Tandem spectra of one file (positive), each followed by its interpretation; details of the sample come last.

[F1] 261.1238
68.0506   5 (C4H6N+); 69.0709   4; 70.0663   7 (C4H8N+); 71.0138   9 (C3H3O2+); 71.0501   4; 72.0819   5 (C4H10N+); 73.0658   23 (C4H9O+); 81.0708   4; 83.0500   6 (C5H7O+); 86.0609   34 (C4H8NO+); 86.0973   10 (C5H12N+); 101.0242   5 (C4H5O3+); 101.0605   34 (C5H9O2+); 102.0641   4; 111.0445   5 (C6H7O2+); 113.0602   4 (C6H9O2+); 114.0555   11 (C5H8NO2+); 115.0758   17 (C6H11O2+); 117.0550   5 (C5H9O3+); 120.0813   100 (C8H10N+); 121.0847   8; 129.0554   4 (C6H9O3+); 141.0914   3; 143.0707   6 (C7H11O3+); 153.0547   5 (C8H9O3+); 170.0684   4; 171.0648   6; 174.0766   4; 192.9952   12; 196.0973   6 (C10H14NO3+ loss of C4H3N); 215.1185   8 (C13H15N2O+ loss of CH2O2); 216.1030   4; 217.0506   5; 219.1007   4; 233.1291   8 (C13H17N2O2+ loss of CO); 261.1236   81 (C14H17N2O3+ (precursor))
Interpretation: Ion C14H17N2O3+, likely [M+H]+ of C14H16N2O3; structure open. Retention time: 266 s.
Ranked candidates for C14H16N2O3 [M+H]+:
cyclo(Phe-4-Hyp), O=C1C(Cc2ccccc2)N=C(O)C2CC(O)CN12, p=0.13
cyclo(-L-Phe-D-6-Hyp), O=C1C(Cc2ccccc2)N=C(O)C2(O)CCCN12, p=0.13
not listed, p=0.74

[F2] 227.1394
61.0118   5; 68.0505   3 (C4H6N+); 69.0345   5 (C4H5O+); 69.0709   8 (C5H9+); 73.0658   5 (C4H9O+); 83.0499   3 (C5H7O+); 83.0863   4 (C6H11+); 86.0609   21 (C4H8NO+); 86.0972   50 (C5H12N+); 87.1006   3; 97.0657   3 (C6H9O+); 101.0240   5 (C4H5O3+); 101.0605   6 (C5H9O2+); 109.1017   2 (C8H13+); 111.0444   3 (C6H7O2+); 113.0601   3 (C6H9O2+); 114.0555   7 (C5H8NO2+); 115.0757   6 (C6H11O2+); 128.9513   3; 129.0551   3 (C6H9O3+ loss of C5H10N2); 134.0969   7 (C9H12N+ loss of C2H7NO3); 146.9616   3; 152.1072   15 (C9H14NO+ loss of C2H5NO2); 153.0548   11 (C8H9O3+ loss of C3H10N2); 153.1389   5 (C9H17N2+ loss of C2H2O3); 163.9404   11; 165.0548   2; 169.0860   7 (C9H13O3+ loss of C2H6N2); 176.9701   2; 179.0708   3; 181.1337   8 (C10H17N2O+ loss of CH2O2); 181.9512   11; 198.1129   10 (C10H16NO3+ loss of CH3N); 199.1444   6 (C10H19N2O2+ loss of CO); 204.9654   9; 227.1393   100 (C11H19N2O3+ (precursor))
Interpretation: Composition C11H19N2O3+; not identified further. Retention time: 272 s.

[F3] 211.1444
57.0346   1; 69.0346   2 (C4H5O+); 69.0709   3 (C5H9+); 70.0662   15 (C4H8N+); 72.0818   2 (C4H10N+); 85.0292   1; 86.0972   38 (C5H12N+); 87.1006   2; 88.0765   1; 91.0551   11 (C7H7+); 93.0707   1; 97.0291   2 (C5H5O2+); 98.0608   8 (C5H8NO+); 107.0862   2 (C8H11+); 111.0446   5 (C6H7O2+); 113.0966   1; 114.0917   2 (C6H12NO+ loss of C5H7NO); 121.1018   1; 127.0394   4; 138.1281   1; 139.0393   7; 149.1326   2; 151.1119   2 (C10H15O+ loss of CH4N2O); 153.0184   29; 153.0541   2; 154.0219   3; 157.0498   3; 165.1279   1; 166.1226   4 (C10H16NO+ loss of CH3NO); 169.0499   1; 177.0552   1; 183.1496   7 (C10H19N2O+ loss of CO); 185.1652   2; 193.0501   1; 194.1180   1; 211.1445   100 (C11H19N2O2+ (precursor))
Interpretation: Composition C11H19N2O2+; not identified further. Class: Carboxylic acids and derivatives. Retention time: 273 s.
Ranked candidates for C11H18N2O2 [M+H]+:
Cyclo(proline-leucine), CC(C)CC1NC(=O)C2CCCN2C1=O, p=0.25
not listed, p=0.75

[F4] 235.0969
55.0554   2 (C4H7+); 56.9658   1; 57.0709   1; 73.0658   15 (C4H9O+); 91.0549   1; 98.9760   1; 101.0239   1; 101.0604   13 (C5H9O2+); 105.0704   1; 107.0497   20 (C7H7O+); 108.0533   2; 109.0656   2 (C7H9O+); 116.9863   2; 121.0653   2 (C8H9O+); 129.0547   1; 135.0449   4 (C8H7O2+); 147.0807   2 (C10H11O+ loss of C3H4O3); 151.0390   1; 151.9590   2; 158.0126   1; 161.0966   1; 163.0392   3 (C9H7O3+ loss of C4H8O); 175.0755   1; 179.1075   2 (C11H15O2+ loss of C2O2); 181.0684   2; 181.1341   1; 187.0867   2; 188.0710   2; 191.0706   39 (C11H11O3+ loss of C2H4O); 192.0739   5; 193.0495   4 (C10H9O4+ loss of C3H6); 203.0706   1; 209.1291   2; 217.0862   5 (C13H13O3+ loss of H2O); 233.0813   2; 235.0965   100 (C13H15O4+ (precursor))
Interpretation: Composition C13H15O4+; not identified further. Retention time: 275 s.

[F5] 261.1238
57.0346   5 (C3H5O+); 68.0506   4 (C4H6N+); 69.0345   5 (C4H5O+); 69.0708   7 (C5H9+); 70.0661   5 (C4H8N+); 73.0658   23 (C4H9O+); 85.0293   7 (C4H5O2+); 86.0609   34 (C4H8NO+); 86.0973   10 (C5H12N+); 91.0548   5 (C7H7+); 100.0403   6 (C4H6NO2+); 101.0241   8 (C4H5O3+); 101.0605   26 (C5H9O2+); 103.0398   5 (C4H7O3+); 107.0497   7 (C7H7O+); 109.0654   8 (C7H9O+); 113.0603   4 (C6H9O2+); 114.0555   10 (C5H8NO2+); 115.0759   14 (C6H11O2+); 117.0551   21 (C5H9O3+); 120.0812   100 (C8H10N+); 121.0847   9; 128.0348   6 (C5H6NO3+); 129.0552   5 (C6H9O3+); 136.0760   6 (C8H10NO+); 168.1020   7 (C9H14NO2+ loss of C5H3NO); 187.0628   4; 187.0750   5; 187.1245   5 (C12H15N2+ loss of C2H2O3); 196.0972   13 (C10H14NO3+ loss of C4H3N); 202.1077   5; 214.1070   6; 215.1186   9 (C13H15N2O+ loss of CH2O2); 219.0657   5; 233.1286   9 (C13H17N2O2+ loss of CO); 261.1235   80 (C14H17N2O3+ (precursor))
Interpretation: Ion C14H17N2O3+, likely [M+H]+ of C14H16N2O3; structure open. Retention time: 276 s.
Ranked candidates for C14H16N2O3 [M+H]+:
cyclo(Phe-4-Hyp), O=C1C(Cc2ccccc2)N=C(O)C2CC(O)CN12, p=0.13
cyclo(-L-Phe-D-6-Hyp), O=C1C(Cc2ccccc2)N=C(O)C2(O)CCCN12, p=0.13
not listed, p=0.74

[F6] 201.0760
55.0189   4 (C3H3O+); 55.0552   4 (C4H7+); 57.0347   5 (C3H5O+); 69.0346   5 (C4H5O+); 69.0709   9 (C5H9+); 71.0501   7 (C4H7O+); 73.0294   10 (C3H5O2+); 73.0658   83 (C4H9O+); 81.0708   6 (C6H9+); 83.0500   26 (C5H7O+); 83.0864   5 (C6H11+); 85.0292   5 (C4H5O2+); 85.0655   5 (C5H9O+); 87.0449   6 (C4H7O2+); 95.0500   9 (C6H7O+); 99.0447   5 (C5H7O2+); 101.0240   100 (C4H5O3+); 101.0604   82 (C5H9O2+); 102.0273   4; 102.0636   4; 109.0290   8 (C6H5O2+ loss of C3H8O3); 111.0445   18 (C6H7O2+ loss of C3H6O3); 113.0602   21 (C6H9O2+ loss of C3H4O3); 116.0710   8; 127.0396   4 (C6H7O3+ loss of C3H6O2); 128.9512   16; 129.0551   32 (C6H9O3+ loss of C3H4O2); 135.9458   6; 139.0756   19 (C8H11O2+ loss of CH2O3); 141.0913   24; 146.9617   8; 155.0703   97 (C8H11O3+ loss of CH2O2); 156.0739   10; 158.9614   6; 183.0653   5 (C9H11O4+ loss of H2O); 201.0760   12 (C9H13O5+ (precursor))
Interpretation: Tentative composition C9H13O5+. Retention time: 277 s.

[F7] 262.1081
69.0346   7 (C4H5O+); 69.0709   8 (C5H9+); 70.0663   6 (C4H8N+); 73.0658   27 (C4H9O+); 86.0609   35 (C4H8NO+); 87.0449   7 (C4H7O2+); 101.0605   32 (C5H9O2+); 107.0496   6 (C7H7O+); 109.0654   9 (C7H9O+); 114.0555   11 (C5H8NO2+); 115.0395   15 (C5H7O3+); 115.0758   15 (C6H11O2+); 116.0428   6; 117.0552   8 (C5H9O3+); 120.0813   100 (C8H10N+); 121.0654   14 (C8H9O+); 121.0844   10; 129.0553   12 (C6H9O3+); 136.0761   6 (C8H10NO+); 143.0708   6 (C7H11O3+); 169.0860   20 (C9H13O3+ loss of C5H3NO); 170.0450   11 (C7H8NO4+ loss of C7H8); 173.0448   7; 176.0709   6 (C10H10NO2+ loss of C4H6O2); 177.0912   17 (C11H13O2+ loss of C3H3NO2); 193.0501   26 (C10H9O4+ loss of C4H7N); 202.0866   19 (C12H12NO2+ loss of C2H4O2); 204.1025   29 (C12H14NO2+ loss of C2H2O2); 215.1196   8; 216.1022   7 (C13H14NO2+ loss of CH2O2); 219.1012   9; 220.0970   17 (C12H14NO3+ loss of C2H2O); 233.1288   8; 243.1234   9; 244.0966   9 (C14H14NO3+ loss of H2O); 246.0930   9
Interpretation: Tentative composition C14H16NO4+. Retention time: 284 s.

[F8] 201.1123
57.0346   6 (C3H5O+); 67.0552   6 (C5H7+); 69.0345   10 (C4H5O+); 69.0709   6 (C5H9+); 71.0501   8 (C4H7O+); 73.0293   6 (C3H5O2+); 73.0658   75 (C4H9O+); 81.0707   5 (C6H9+); 83.0500   23 (C5H7O+); 85.0292   5 (C4H5O2+); 87.0449   60 (C4H7O2+); 95.0863   6 (C7H11+); 101.0240   65 (C4H5O3+); 101.0604   82 (C5H9O2+); 102.0637   5; 103.0396   4 (C4H7O3+ loss of C6H10O); 109.0288   5 (C6H5O2+ loss of C4H12O2); 111.0445   66 (C6H7O2+ loss of C4H10O2); 112.0478   5; 113.0601   4 (C6H9O2+ loss of C4H8O2); 119.0858   7 (C9H11+ loss of CH6O4); 127.0758   6 (C7H11O2+ loss of C3H6O2); 128.9512   13; 129.0551   100 (C6H9O3+ loss of C4H8O); 130.0587   6; 135.9457   4; 139.0757   10 (C8H11O2+ loss of C2H6O2); 141.0912   30 (C8H13O2+ loss of C2H4O2); 142.1596   4; 146.9615   8; 147.1169   4; 155.0704   16 (C8H11O3+ loss of C2H6O); 158.9615   6; 161.1324   4; 199.0966   29; 201.1127   63 (C10H17O4+ (precursor))
Interpretation: Composition C10H17O4+; not identified further. Retention time: 286 s.

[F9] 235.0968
55.0553   7 (C4H7+); 73.0658   85 (C4H9O+); 79.0552   3; 83.0500   7 (C5H7O+); 95.0500   22 (C6H7O+); 101.0604   33 (C5H9O2+); 107.0497   100 (C7H7O+); 108.0530   8; 119.0497   6 (C8H7O+); 121.0288   7 (C7H5O2+); 123.0446   4 (C7H7O2+); 134.0366   10 (C8H6O2+•); 135.0445   98 (C8H7O2+); 136.0478   10; 137.0236   8 (C7H5O3+ loss of C6H10O); 145.0651   8 (C10H9O+ loss of C3H6O3); 145.1014   4; 147.0806   7 (C10H11O+ loss of C3H4O3); 149.0596   4; 151.0391   28 (C8H7O3+ loss of C5H8O); 158.0720   4; 161.0962   27 (C11H13O+ loss of C2H2O3); 162.0999   3; 163.0390   95 (C9H7O3+ loss of C4H8O); 164.0425   10; 171.0806   23 (C12H11O+ loss of CH2O2 + H2O); 173.0963   18 (C12H13O+ loss of CH2O3); 179.0341   17 (C9H7O4+ loss of C4H8); 180.0416   8; 181.0500   14 (C9H9O4+ loss of C4H6); 189.0914   19 (C12H13O2+ loss of CH2O2); 191.0706   6 (C11H11O3+ loss of C2H4O); 193.0504   5 (C10H9O4+ loss of C3H6); 199.0757   13 (C13H11O2+ loss of 2 H2O); 217.0865   18 (C13H13O3+ loss of H2O); 235.0964   61 (C13H15O4+ (precursor))
Interpretation: Composition C13H15O4+; not identified further. Retention time: 287 s.

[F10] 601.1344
259.0601   68 (C14H11O5+); 260.0637   10; 301.0710   100 (C16H13O6+); 302.0739   16; 303.0776   2; 311.1093   5 (C22H15O2+); 313.1260   2; 313.1626   6
Interpretation: Composition C32H25O12+; not identified further. Retention time: 288 s.

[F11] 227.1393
61.0117   4; 67.0552   3 (C5H7+); 68.0505   3 (C4H6N+); 69.0346   6 (C4H5O+); 69.0709   3 (C5H9+); 73.0658   9 (C4H9O+); 83.0500   6 (C5H7O+); 83.0864   4 (C6H11+); 85.0292   4 (C4H5O2+); 86.0609   15 (C4H8NO+); 86.0972   51 (C5H12N+); 87.1005   3; 101.0240   4 (C4H5O3+); 101.0605   15 (C5H9O2+); 109.1016   4 (C8H13+); 111.0445   9 (C6H7O2+); 114.0555   6 (C5H8NO2+); 115.0757   5 (C6H11O2+); 128.1072   3 (C7H14NO+ loss of C4H5NO2); 128.9511   4; 129.0552   5 (C6H9O3+ loss of C5H10N2); 146.9617   3; 153.0550   3 (C8H9O3+ loss of C3H10N2); 153.1386   4 (C9H17N2+ loss of C2H2O3); 163.9404   12; 169.0859   4 (C9H13O3+ loss of C2H6N2); 181.0855   3; 181.1341   7 (C10H17N2O+ loss of CH2O2); 181.9512   12; 183.1127   4 (C9H15N2O2+ loss of C2H4O); 186.9567   3; 199.1443   6 (C10H19N2O2+ loss of CO); 204.9654   9; 209.1162   7; 212.1438   3; 227.1393   100 (C11H19N2O3+ (precursor))
Interpretation: Ion C11H19N2O3+, likely [M+H]+ of C11H18N2O3; structure open. Retention time: 289 s.

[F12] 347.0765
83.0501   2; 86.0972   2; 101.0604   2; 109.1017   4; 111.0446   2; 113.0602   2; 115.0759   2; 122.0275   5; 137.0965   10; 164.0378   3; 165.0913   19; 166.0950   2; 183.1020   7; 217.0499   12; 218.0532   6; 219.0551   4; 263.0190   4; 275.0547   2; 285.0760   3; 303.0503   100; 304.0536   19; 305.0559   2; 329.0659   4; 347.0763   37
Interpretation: Unknown. Retention time: 293 s.

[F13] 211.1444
69.0345   2 (C4H5O+); 69.0709   2 (C5H9+); 70.0662   16 (C4H8N+); 71.0501   1; 72.0818   2 (C4H10N+); 73.0658   4 (C4H9O+); 83.0500   1 (C5H7O+); 86.0973   35 (C5H12N+); 87.1006   2; 88.0765   2 (C4H10NO+); 91.0551   3 (C7H7+); 93.0709   1 (C7H9+); 95.0499   2 (C6H7O+); 97.0294   2 (C5H5O2+); 98.0608   7 (C5H8NO+); 101.0606   1 (C5H9O2+); 111.0446   4 (C6H7O2+); 113.0602   3 (C6H9O2+ loss of C5H10N2); 127.0396   3; 135.0808   3 (C9H11O+ loss of C2H8N2O); 137.0603   1; 139.0393   5; 141.0550   7; 151.0757   2 (C9H11O2+ loss of C2H8N2); 152.1067   1; 153.0184   14; 153.0547   5; 155.1539   2 (C9H19N2+ loss of C2O2); 157.0497   2; 167.1065   1 (C10H15O2+ loss of CH4N2); 183.1496   10 (C10H19N2O+ loss of CO); 184.1533   2; 193.0497   1; 194.0806   1; 209.1303   2; 211.1445   100 (C11H19N2O2+ (precursor))
Interpretation: Composition C11H19N2O2+; not identified further. Retention time: 294 s.

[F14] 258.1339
57.0346   4 (C3H5O+); 57.0710   6 (C4H9+); 73.0658   14 (C4H9O+); 83.0499   10 (C5H7O+); 85.0657   4 (C5H9O+); 86.0973   9; 87.0449   10 (C4H7O2+); 97.0291   4; 101.0241   9 (C4H5O3+); 101.0604   22 (C5H9O2+); 103.0397   3; 107.0860   5 (C8H11+); 109.0654   3; 113.0602   5 (C6H9O2+); 115.0394   9 (C5H7O3+); 115.0758   13 (C6H11O2+); 117.0548   3; 121.1016   6 (C9H13+); 130.0504   5; 135.0809   10 (C9H11O+); 139.0757   18 (C8H11O2+); 141.0913   6 (C8H13O2+); 149.0963   6 (C10H13O+); 155.0682   12; 156.0713   14; 159.0653   17 (C7H11O4+ loss of C5H9NO); 163.0756   10 (C10H11O2+ loss of C2H9NO3); 167.1067   7 (C10H15O2+ loss of C2H5NO3); 181.0862   100 (C10H13O3+ loss of C2H7NO2); 182.0895   12; 187.0963   5 (C9H15O4+ loss of C3H5NO); 189.0560   3; 216.9980   3; 217.0500   20; 223.0964   11 (C12H15O4+ loss of H2O + NH3); 256.1238   25
Interpretation: Ion C12H20NO5+, likely [M+NH4]+ of C12H16O5; structure open. Retention time: 296 s.

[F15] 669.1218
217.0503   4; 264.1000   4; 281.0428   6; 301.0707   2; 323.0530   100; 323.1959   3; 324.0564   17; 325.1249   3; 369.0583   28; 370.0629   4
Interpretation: No annotation. Retention time: 297 s.

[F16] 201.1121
57.0346   4; 67.0552   3; 69.0345   5 (C4H5O+); 69.0708   3; 71.0501   4; 73.0294   5 (C3H5O2+); 73.0658   58 (C4H9O+); 81.0708   4; 83.0500   22 (C5H7O+); 85.0292   3; 87.0449   18 (C4H7O2+); 95.0863   6 (C7H11+); 101.0240   44 (C4H5O3+); 101.0604   61 (C5H9O2+); 102.0637   3; 109.0289   4 (C6H5O2+ loss of C4H12O2); 109.1017   4; 111.0445   48 (C6H7O2+ loss of C4H10O2); 112.0478   3; 113.0601   4 (C6H9O2+ loss of C4H8O2); 119.0859   5 (C9H11+ loss of CH6O4); 127.0758   3; 128.9513   7; 129.0551   100 (C6H9O3+ loss of C4H8O); 130.0583   7; 133.1016   4; 139.0758   8 (C8H11O2+ loss of C2H6O2); 141.0913   32 (C8H13O2+ loss of C2H4O2); 142.0947   3; 142.1591   4; 144.0812   3; 146.9614   4; 147.1170   4; 155.0703   7 (C8H11O3+ loss of C2H6O); 161.1324   4; 201.1124   49 (C10H17O4+ (precursor))
Interpretation: Composition C10H17O4+; not identified further. Retention time: 297 s.

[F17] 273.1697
69.0345   3; 73.0658   47 (C4H9O+); 74.0690   2; 83.0500   6 (C5H7O+); 85.0292   12 (C4H5O2+); 87.0449   4; 101.0240   7 (C4H5O3+); 101.0604   43 (C5H9O2+); 102.0638   3; 111.0445   39 (C6H7O2+); 112.0480   3; 113.0601   4; 115.0394   4 (C5H7O3+); 127.0758   37 (C7H11O2+); 128.0788   3; 129.0551   100 (C6H9O3+); 130.0583   8; 141.0913   86 (C8H13O2+); 142.0947   8; 155.0703   26 (C8H11O3+); 155.1060   3; 156.0737   3; 157.0862   5 (C8H13O3+); 171.0652   5 (C8H11O4+); 173.0814   4 (C8H13O4+); 183.0658   11; 183.1018   22 (C10H15O3+ loss of C4H10O2); 184.1052   2; 201.0766   2; 201.1124   52 (C10H17O4+ loss of C4H8O); 202.1159   6; 217.0497   9; 229.1435   16 (C12H21O4+ loss of C2H4O); 230.1465   2; 273.1687   7 (C14H25O5+ (precursor))
Interpretation: Formula C14H24O5 ([M+H]+), rings plus double bonds: 3. No structure assigned. Retention time: 298 s.

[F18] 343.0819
73.0659   2; 86.0971   3; 91.0551   4; 101.0605   3; 111.0446   2; 115.0762   2; 121.0653   3; 155.0342   2; 191.0706   8 (C11H11O3+); 193.0861   3; 217.0498   100 (C12H9O4+); 218.0531   11; 259.0601   9 (C14H11O5+ loss of C4H4O2); 261.0761   8 (C14H13O5+ loss of C4H2O2); 273.0396   3; 297.0766   2; 301.0710   14 (C16H13O6+ loss of C2H2O); 309.0969   4; 325.0705   6 (C18H13O6+ loss of H2O); 341.1570   7; 343.0814   20 (C18H15O7+ (precursor))
Interpretation: Tentative composition C18H15O7+. Retention time: 299 s.

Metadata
Organism: Fusarium fujikuroi
Acquired on: Q Exactive
Material: culture extract
Treatment: conditioned medium of R. solanacearum ΔrmyA mutant (no ralsolamycin)
Medium: low-nitrogen ICI medium (6 mM NH4NO3)
Study: Fusarium
